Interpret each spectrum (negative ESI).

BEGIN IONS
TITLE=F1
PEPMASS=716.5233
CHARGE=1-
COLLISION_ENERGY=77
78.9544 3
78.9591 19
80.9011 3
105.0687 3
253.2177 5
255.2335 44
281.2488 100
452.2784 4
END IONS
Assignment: Likely formula C39H76NO8P ([M-H]-, ion C39H75NO8P-). Observed at 438 s.
Peaks: 78.9591 O3P-; 253.2177 C16H29O2-; 255.2335 C16H31O2-; 281.2488 C18H33O2-; 452.2784 C21H43NO7P-

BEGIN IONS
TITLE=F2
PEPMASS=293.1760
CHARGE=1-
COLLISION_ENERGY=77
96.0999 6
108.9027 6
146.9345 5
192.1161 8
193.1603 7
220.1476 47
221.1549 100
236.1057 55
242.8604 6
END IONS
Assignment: Level 4: C17H25O4-. Observed at 451 s.
Peaks: 193.1603 C13H21O- (loss of C4H4O3); 220.1476 C14H20O2-•; 221.1549 C14H21O2- (loss of C3H4O2); 236.1057 C13H16O4-•

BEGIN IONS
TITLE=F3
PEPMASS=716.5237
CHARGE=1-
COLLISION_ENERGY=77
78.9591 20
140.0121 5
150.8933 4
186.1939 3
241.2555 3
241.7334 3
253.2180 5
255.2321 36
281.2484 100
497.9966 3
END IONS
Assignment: Fragments are those of a phosphatidylethanolamine. Mass fits PE 16:0_18:1, C39H76NO8P, as [M-H]-. Observed at 449 s.
Peaks: 78.9591 O3P-; 140.0121 C2H7NO4P-; 253.2180 C16H29O2-; 255.2321 C16H31O2-; 281.2484 C18H33O2-

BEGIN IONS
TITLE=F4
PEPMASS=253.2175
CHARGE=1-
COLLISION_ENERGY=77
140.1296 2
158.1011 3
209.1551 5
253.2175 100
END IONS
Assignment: Ion formula C16H29O2-; adduct and structure open. May be an in-source fragment. Observed at 439 s.
Peaks: 209.1551 C13H21O2- (loss of C3H8); 253.2175 C16H29O2- (precursor)

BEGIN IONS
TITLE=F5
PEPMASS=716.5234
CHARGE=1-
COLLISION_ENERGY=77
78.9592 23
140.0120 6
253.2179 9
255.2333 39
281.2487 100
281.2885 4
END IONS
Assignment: [M-H]- of PE 16:0_18:1, C39H76NO8P (rule-based lipid annotation). Observed at 453 s.
Peaks: 78.9592 O3P-; 140.0120 C2H7NO4P-; 253.2179 C16H29O2-; 255.2333 C16H31O2-; 281.2487 C18H33O2-

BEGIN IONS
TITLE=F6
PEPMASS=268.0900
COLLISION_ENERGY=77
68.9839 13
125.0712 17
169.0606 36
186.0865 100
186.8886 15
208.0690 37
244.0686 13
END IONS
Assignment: Unknown. Observed at 454 s.

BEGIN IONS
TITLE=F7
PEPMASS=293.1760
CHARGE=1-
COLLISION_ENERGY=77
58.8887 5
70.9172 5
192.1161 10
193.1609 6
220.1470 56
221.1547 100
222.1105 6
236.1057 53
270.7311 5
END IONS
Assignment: The ion is best explained as C17H25O4-. Observed at 436 s.
Peaks: 220.1470 C14H20O2-•; 221.1547 C14H21O2- (loss of C3H4O2); 236.1057 C13H16O4-•

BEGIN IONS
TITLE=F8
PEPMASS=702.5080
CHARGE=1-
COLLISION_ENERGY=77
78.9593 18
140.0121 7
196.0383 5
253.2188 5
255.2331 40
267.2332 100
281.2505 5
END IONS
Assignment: phosphatidylethanolamine; PE 16:0_17:1; C38H74NO8P; [M-H]-. Observed at 447 s.
Peaks: 78.9593 O3P-; 140.0121 C2H7NO4P-; 196.0383 C5H11NO5P-; 255.2331 C16H31O2-; 267.2332 C17H31O2-

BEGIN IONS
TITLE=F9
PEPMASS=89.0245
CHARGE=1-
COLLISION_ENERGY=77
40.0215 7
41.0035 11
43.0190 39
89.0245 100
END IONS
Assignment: Ion formula C3H5O3-; adduct and structure open. Observed at 451 s.
Peaks: 41.0035 C2HO- (loss of CH4O2); 43.0190 C2H3O- (loss of CH2O2); 89.0245 C3H5O3- (precursor)

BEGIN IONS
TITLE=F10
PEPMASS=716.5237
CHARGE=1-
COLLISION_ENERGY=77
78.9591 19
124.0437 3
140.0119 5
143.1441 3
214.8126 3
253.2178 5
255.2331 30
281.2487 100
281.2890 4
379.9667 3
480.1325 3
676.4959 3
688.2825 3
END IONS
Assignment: [M-H]- of PE 16:0_18:1, C39H76NO8P (rule-based lipid annotation). Observed at 445 s.
Peaks: 78.9591 O3P-; 140.0119 C2H7NO4P-; 253.2178 C16H29O2-; 255.2331 C16H31O2-; 281.2487 C18H33O2-

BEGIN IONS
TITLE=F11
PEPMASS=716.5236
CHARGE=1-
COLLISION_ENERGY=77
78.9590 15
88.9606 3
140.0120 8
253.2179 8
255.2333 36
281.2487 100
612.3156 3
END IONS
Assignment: PE 16:0_18:1, C39H76NO8P, [M-H]-; phosphatidylethanolamine by its class-specific fragments. Observed at 456 s.
Peaks: 78.9590 O3P-; 140.0120 C2H7NO4P-; 253.2179 C16H29O2-; 255.2333 C16H31O2-; 281.2487 C18H33O2-

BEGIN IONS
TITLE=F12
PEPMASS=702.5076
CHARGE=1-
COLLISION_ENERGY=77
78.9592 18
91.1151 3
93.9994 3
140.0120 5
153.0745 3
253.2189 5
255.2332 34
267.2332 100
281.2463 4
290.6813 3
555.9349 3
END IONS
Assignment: phosphatidylethanolamine; PE 16:0_17:1; C38H74NO8P; [M-H]-. Observed at 451 s.
Peaks: 78.9592 O3P-; 140.0120 C2H7NO4P-; 255.2332 C16H31O2-; 267.2332 C17H31O2-

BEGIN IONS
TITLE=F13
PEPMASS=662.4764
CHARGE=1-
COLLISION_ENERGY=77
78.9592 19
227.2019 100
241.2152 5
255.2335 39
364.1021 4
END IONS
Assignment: Ion formula C35H69NO8P-; adduct and structure open. Observed at 449 s.
Peaks: 78.9592 O3P-; 227.2019 C14H27O2-; 255.2335 C16H31O2-

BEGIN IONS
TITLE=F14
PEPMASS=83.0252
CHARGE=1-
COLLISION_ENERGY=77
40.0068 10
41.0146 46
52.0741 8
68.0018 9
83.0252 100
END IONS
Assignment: Likely formula C3H4N2O ([M-H]-, ion C3H3N2O-). Observed at 452 s.
Possible structures for C3H4N2O [M-H]- (probability): N-cyanoacetamide, CC(=O)NC#N (43%); something else (57%)
Peaks: 68.0018 C2N2O-•; 83.0252 C3H3N2O- (precursor)

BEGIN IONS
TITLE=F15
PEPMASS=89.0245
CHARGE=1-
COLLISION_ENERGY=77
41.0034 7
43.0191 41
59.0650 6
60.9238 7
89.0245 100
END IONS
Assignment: Ion formula C3H5O3-; adduct and structure open. Observed at 436 s.
Peaks: 41.0034 C2HO- (loss of CH4O2); 43.0191 C2H3O- (loss of CH2O2); 89.0245 C3H5O3- (precursor)

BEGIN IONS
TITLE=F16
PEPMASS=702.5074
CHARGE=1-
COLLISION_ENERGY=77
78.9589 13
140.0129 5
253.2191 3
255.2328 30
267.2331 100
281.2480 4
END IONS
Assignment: Lipid: PE 16:0_17:1 (C38H74NO8P, [M-H]-). Observed at 439 s.
Peaks: 78.9589 O3P-; 255.2328 C16H31O2-; 267.2331 C17H31O2-; 281.2480 C18H33O2-

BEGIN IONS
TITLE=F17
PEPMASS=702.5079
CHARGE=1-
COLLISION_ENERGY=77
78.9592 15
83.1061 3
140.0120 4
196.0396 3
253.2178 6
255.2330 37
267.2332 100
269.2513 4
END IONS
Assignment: phosphatidylethanolamine; PE 16:0_17:1; C38H74NO8P; [M-H]-. Observed at 436 s.
Peaks: 78.9592 O3P-; 140.0120 C2H7NO4P-; 253.2178 C16H29O2-; 255.2330 C16H31O2-; 267.2332 C17H31O2-

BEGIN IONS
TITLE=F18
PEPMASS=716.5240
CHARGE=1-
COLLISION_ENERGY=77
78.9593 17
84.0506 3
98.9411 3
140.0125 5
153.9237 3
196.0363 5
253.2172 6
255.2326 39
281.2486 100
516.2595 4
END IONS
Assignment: Fragments are those of a phosphatidylethanolamine. Mass fits PE 16:0_18:1, C39H76NO8P, as [M-H]-. Observed at 441 s.
Peaks: 78.9593 O3P-; 140.0125 C2H7NO4P-; 253.2172 C16H29O2-; 255.2326 C16H31O2-; 281.2486 C18H33O2-

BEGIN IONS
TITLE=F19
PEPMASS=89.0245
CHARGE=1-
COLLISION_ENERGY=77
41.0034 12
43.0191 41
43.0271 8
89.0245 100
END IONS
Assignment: Ion formula C3H5O3-; adduct and structure open. Observed at 439 s.
Peaks: 41.0034 C2HO- (loss of CH4O2); 43.0191 C2H3O- (loss of CH2O2); 89.0245 C3H5O3- (precursor)

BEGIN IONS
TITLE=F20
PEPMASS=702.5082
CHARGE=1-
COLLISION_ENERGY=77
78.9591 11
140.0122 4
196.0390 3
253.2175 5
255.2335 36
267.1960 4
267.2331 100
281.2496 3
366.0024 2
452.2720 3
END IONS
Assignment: Level 3: PE 16:0_17:1 | C38H74NO8P | [M-H]-. Observed at 443 s.
Peaks: 78.9591 O3P-; 253.2175 C16H29O2-; 255.2335 C16H31O2-; 267.2331 C17H31O2-

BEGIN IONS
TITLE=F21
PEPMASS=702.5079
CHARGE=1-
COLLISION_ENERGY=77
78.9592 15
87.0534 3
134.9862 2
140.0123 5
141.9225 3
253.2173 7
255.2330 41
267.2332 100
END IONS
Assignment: Fragments are those of a phosphatidylethanolamine. Mass fits PE 16:0_17:1, C38H74NO8P, as [M-H]-. Observed at 454 s.
Peaks: 78.9592 O3P-; 140.0123 C2H7NO4P-; 253.2173 C16H29O2-; 255.2330 C16H31O2-; 267.2332 C17H31O2-

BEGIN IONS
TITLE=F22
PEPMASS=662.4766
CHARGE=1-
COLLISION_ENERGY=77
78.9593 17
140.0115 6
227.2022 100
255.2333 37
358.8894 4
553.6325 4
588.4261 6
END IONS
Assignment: PE 14:0_16:0, C35H70NO8P, [M-H]-; phosphatidylethanolamine by its class-specific fragments. Observed at 442 s.
Peaks: 78.9593 O3P-; 140.0115 C2H7NO4P-; 227.2022 C14H27O2-; 255.2333 C16H31O2-

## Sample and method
Organism or sample type: Escherichia coli
Acquired on: Thermo Orbitrap Exploris 240
Run details: time: 2 h; dose: 4x MIC; material: bacterial cell pellet; strain: clinical isolate
Title: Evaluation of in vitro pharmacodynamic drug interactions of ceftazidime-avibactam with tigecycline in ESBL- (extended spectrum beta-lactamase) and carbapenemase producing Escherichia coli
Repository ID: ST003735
